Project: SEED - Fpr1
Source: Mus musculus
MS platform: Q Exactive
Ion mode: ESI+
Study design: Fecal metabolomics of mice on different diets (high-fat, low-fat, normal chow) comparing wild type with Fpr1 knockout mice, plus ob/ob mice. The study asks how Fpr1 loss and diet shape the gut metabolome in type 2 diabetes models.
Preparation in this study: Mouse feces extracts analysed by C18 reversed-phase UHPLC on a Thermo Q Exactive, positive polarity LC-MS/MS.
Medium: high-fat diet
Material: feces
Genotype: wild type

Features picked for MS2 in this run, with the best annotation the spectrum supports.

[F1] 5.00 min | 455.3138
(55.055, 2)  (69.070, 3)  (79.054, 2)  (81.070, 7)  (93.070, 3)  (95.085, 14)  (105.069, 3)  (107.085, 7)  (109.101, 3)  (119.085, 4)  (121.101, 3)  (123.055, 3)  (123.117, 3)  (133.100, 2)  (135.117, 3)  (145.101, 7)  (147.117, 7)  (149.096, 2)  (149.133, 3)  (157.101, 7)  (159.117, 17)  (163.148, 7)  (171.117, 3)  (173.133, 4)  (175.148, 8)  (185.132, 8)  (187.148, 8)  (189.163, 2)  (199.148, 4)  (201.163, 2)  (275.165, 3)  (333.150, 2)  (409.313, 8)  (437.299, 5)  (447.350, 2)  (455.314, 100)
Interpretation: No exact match. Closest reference: enoxolone, CC1(C(=O)O)CCC2(C)CCC3(C)C(=CC(=O)C4C5(C)CCC(O)C(C)(C)C5CCC43C)C2C1 ([M+H-H2O]+ 453.3363), shifted by +1.9793 (+O -CH2). Ion formula C29H43O4+. The scaffold is a hypothesis.

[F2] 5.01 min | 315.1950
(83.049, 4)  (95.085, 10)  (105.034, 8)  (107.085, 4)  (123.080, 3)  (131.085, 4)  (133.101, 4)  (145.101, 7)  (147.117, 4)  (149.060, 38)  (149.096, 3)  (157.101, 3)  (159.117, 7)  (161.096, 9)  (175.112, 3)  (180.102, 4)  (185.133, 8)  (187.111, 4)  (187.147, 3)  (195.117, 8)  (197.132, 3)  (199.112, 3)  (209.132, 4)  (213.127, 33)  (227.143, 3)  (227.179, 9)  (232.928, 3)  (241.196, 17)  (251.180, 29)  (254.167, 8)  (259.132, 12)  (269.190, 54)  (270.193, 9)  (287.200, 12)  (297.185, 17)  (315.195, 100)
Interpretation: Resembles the [M+H-H2O]+ spectrum of 7-hydroxy-1,4a-dimethyl-9-oxo-7-propan-2-yl-2,3,4,4b,5,6,10,10a-octahydrophenanthrene-1-carboxylic acid (CC(C)C1(O)C=C2C(=O)CC3C(C)(C(=O)O)CCCC3(C)C2CC1, m/z 317.2111); the precursor differs by -H2. Ion formula C20H27O3+. The scaffold is a hypothesis.

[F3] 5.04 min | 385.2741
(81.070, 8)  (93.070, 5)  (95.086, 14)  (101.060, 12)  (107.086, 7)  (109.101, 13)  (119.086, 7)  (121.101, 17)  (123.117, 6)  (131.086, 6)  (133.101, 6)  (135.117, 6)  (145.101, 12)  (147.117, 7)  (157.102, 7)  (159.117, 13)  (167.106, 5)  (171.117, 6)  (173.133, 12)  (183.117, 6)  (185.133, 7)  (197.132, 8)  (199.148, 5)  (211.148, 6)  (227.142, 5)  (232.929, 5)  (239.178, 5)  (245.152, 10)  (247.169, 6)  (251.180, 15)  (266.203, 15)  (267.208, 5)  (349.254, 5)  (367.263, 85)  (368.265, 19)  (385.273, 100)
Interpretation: Level 3: related to the [M+H-H2O]+ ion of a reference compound, CC(C=CC(=O)O)C1CCC2C3C(O)CC4CC(O)CCC4(C)C3CCC12C, with +C (+12.0000 Da). That gives C25H37O3+. The link is tentative.

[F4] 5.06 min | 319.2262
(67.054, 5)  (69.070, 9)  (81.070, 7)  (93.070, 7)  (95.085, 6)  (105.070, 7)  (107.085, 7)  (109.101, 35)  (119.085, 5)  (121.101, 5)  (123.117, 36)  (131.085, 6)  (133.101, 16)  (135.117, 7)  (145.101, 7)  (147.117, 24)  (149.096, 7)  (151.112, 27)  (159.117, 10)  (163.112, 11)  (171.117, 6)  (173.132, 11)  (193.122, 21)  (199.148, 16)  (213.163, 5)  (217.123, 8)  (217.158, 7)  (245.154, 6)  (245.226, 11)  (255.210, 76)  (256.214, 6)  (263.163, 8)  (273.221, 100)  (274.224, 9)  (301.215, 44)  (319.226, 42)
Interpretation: Ion formula C20H31O3+; adduct and structure open. Class: Prenol lipids. Confidence 1.00.

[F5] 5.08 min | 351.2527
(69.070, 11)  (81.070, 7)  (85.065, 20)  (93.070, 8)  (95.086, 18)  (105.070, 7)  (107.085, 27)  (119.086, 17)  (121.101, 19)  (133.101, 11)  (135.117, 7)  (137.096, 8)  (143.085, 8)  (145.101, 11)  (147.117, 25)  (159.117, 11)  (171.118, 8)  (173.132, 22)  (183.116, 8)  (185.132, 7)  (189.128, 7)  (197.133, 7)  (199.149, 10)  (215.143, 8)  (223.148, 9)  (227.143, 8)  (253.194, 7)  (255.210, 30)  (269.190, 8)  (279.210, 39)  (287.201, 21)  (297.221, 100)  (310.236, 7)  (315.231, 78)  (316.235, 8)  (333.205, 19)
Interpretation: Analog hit: Alfaxalone | CC(=O)C1CCC2C3CCC4CC(O)CCC4(C)C3C(=O)CC12C | [M+H]+ | delta +18.0106 | +H2O. Ion formula C21H35O4+. Treat the relationship as a lead only.

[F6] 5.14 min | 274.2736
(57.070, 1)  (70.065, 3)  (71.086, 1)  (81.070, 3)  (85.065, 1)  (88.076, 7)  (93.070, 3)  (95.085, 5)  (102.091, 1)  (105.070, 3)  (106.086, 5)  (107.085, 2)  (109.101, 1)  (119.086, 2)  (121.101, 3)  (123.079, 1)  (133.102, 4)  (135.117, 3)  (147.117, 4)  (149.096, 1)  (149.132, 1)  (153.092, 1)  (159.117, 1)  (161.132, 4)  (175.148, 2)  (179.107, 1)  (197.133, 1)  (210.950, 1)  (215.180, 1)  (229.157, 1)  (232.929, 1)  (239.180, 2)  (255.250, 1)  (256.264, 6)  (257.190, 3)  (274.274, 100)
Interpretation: Ion formula C16H36NO2+; adduct and structure open. Confidence 1.00.

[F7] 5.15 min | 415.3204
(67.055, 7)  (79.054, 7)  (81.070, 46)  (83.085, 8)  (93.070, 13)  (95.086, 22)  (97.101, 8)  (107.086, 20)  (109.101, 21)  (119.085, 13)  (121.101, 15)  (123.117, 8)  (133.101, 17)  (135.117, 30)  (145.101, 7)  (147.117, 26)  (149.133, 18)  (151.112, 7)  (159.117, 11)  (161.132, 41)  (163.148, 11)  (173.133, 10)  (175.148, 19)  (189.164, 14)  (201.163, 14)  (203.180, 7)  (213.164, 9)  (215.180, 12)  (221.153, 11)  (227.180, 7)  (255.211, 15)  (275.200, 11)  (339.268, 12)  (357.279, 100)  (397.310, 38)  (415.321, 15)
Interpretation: Level 3: related to the [M+H-H2O]+ ion of a known compound, CCOC(=O)CCC(C)C1CCC2C3CCC4CC(O)CCC4(C)C3CC(O)C12C, with +C (+12.0000 Da). That gives C27H43O3+. The formula is firmer than the structure.

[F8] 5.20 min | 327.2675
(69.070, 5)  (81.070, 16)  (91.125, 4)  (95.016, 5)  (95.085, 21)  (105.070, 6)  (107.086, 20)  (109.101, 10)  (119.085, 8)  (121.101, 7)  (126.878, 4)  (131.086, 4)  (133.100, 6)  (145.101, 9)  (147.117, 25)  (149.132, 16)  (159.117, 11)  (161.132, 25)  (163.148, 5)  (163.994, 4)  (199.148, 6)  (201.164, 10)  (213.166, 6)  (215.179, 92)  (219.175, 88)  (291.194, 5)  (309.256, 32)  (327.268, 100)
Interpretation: Ion formula C23H35O+; adduct and structure open. Class: Steroids and steroid derivatives. Confidence 1.00.

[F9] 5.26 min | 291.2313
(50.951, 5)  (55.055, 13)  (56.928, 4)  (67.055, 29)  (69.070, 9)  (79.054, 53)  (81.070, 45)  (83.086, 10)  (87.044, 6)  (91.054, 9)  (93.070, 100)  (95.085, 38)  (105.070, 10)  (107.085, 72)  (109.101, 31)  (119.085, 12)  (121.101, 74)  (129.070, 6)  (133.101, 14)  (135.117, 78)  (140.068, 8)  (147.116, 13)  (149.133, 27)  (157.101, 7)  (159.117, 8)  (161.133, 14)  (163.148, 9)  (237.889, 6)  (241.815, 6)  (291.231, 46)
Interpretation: Ion formula C19H31O2+; adduct and structure open. Class: Fatty Acyls. Confidence 1.00.

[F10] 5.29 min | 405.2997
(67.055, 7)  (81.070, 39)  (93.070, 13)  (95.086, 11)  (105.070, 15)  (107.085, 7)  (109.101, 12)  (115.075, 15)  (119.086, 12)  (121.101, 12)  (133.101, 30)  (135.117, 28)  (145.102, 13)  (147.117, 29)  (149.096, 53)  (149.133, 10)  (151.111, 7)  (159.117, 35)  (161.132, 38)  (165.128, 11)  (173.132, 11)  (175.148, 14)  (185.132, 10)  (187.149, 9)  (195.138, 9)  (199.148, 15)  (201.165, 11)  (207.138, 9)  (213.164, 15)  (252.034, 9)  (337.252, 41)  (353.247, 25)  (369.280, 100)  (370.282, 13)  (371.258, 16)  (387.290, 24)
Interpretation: Ion formula C25H41O4+; adduct and structure open. Class: Steroids and steroid derivatives. Confidence 1.00.

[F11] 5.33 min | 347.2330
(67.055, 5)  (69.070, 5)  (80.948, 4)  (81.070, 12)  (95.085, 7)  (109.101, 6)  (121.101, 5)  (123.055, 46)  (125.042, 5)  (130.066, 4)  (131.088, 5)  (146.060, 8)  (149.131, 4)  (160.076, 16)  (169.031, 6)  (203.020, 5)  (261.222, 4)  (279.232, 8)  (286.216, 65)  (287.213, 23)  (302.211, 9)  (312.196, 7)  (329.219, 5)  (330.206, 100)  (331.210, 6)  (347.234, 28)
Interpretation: Ion formula C20H31N2O3+; adduct and structure open. Confidence 0.98.

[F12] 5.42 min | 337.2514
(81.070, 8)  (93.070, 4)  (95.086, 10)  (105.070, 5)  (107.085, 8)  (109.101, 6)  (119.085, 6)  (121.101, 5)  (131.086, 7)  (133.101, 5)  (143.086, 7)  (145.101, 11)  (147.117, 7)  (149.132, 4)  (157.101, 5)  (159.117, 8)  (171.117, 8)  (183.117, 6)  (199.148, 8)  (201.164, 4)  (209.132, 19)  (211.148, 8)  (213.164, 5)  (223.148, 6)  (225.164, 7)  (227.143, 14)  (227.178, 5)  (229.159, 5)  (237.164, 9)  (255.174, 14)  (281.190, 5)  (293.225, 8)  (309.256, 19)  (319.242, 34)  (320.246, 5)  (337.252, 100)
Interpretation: Ion formula C24H33O+; adduct and structure open. Confidence 0.90.

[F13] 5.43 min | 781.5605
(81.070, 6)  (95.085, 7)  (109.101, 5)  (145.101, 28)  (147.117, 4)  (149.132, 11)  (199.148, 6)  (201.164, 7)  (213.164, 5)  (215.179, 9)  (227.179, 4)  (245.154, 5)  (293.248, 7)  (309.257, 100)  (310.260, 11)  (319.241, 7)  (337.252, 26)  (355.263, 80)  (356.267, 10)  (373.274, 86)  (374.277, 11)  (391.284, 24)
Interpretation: Ion formula C48H77O8+; adduct and structure open. Class: Steroids and steroid derivatives. Confidence 1.00.

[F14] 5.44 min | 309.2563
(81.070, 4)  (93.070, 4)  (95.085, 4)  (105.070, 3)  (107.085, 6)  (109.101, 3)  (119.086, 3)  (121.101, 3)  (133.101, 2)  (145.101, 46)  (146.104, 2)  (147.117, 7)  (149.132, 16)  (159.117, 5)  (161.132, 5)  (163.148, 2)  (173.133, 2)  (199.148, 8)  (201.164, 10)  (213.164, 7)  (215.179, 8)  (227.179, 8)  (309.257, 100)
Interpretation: Ion formula C23H33+; adduct and structure open. May be an in-source fragment. Confidence 0.97.

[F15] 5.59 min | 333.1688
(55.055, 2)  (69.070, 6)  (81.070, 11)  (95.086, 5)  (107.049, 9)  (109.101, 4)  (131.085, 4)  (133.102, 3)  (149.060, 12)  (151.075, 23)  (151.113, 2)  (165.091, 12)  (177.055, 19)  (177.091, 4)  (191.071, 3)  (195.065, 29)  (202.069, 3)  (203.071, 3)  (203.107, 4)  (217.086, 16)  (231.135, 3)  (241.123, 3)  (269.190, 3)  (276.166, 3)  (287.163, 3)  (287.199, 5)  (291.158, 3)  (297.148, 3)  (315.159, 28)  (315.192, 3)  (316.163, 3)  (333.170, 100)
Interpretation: Ion formula C19H25O5+; adduct and structure open. Confidence 0.99.

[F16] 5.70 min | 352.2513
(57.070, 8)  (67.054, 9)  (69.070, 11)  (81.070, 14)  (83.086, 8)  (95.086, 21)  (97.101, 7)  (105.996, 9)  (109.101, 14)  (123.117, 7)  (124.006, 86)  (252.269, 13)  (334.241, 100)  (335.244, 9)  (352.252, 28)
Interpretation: Ion C17H38NO4S+, likely [M+H]+ of C17H37NO4S; structure open. Confidence 0.98.
Ranked candidates for C17H37NO4S [M+H]+: Capnine, CC(C)CCCCCCCCCCCC(O)C(N)CS(=O)(=O)O (0.30); CCCCCCCCCCCCCCC(O)C(N)CS(=O)(=O)O (in silico) (0.08); something else (0.62)

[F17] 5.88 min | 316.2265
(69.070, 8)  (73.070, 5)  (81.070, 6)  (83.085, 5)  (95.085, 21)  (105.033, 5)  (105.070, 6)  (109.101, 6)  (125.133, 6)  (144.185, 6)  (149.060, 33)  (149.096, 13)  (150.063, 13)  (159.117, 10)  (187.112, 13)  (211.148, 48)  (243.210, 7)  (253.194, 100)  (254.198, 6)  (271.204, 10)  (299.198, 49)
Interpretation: Ion C20H30NO2+, likely [M+NH4]+ of C20H26O2; structure open. Confidence 0.96.
Ranked candidates for C20H26O2 [M+NH4]+: CC(C)c1ccc2c(c1)CC1OC(=O)C3(C)CCCC2(C)C13 (0.13); CC(C)c1ccc2c(c1)CCC1C3(C)CCCC21C(=O)OC3 (in silico) (0.06); CC(C)c1ccc2c(c1)CC=C1C(C)(C(=O)O)CCCC12C (0.05); something else (0.76)

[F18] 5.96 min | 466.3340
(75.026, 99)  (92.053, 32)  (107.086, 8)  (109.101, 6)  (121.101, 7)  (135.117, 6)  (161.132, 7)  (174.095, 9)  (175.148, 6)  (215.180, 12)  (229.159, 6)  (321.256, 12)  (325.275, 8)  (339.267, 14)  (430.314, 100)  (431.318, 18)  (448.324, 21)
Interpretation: Ion C27H48NO3S+, likely [M+H]+ of C27H47NO3S; structure open. Class: Steroids and steroid derivatives. Confidence 0.83.
Ranked candidates for C27H47NO3S [M+H]+: CSCCNC(=O)CCC(C)C1CCC2C3CCC4CC(O)CCC4(C)C3CC(O)C12C (0.16); CSCCNC(=O)CCC(C)C1CCC2C3C(O)CC4CC(O)CCC4(C)C3CCC12C (0.11); CSCCNC(=O)CCC(C)C1CCC2C3CC(O)C4CC(O)CCC4(C)C3CCC12C (in silico) (0.03); something else (0.70)
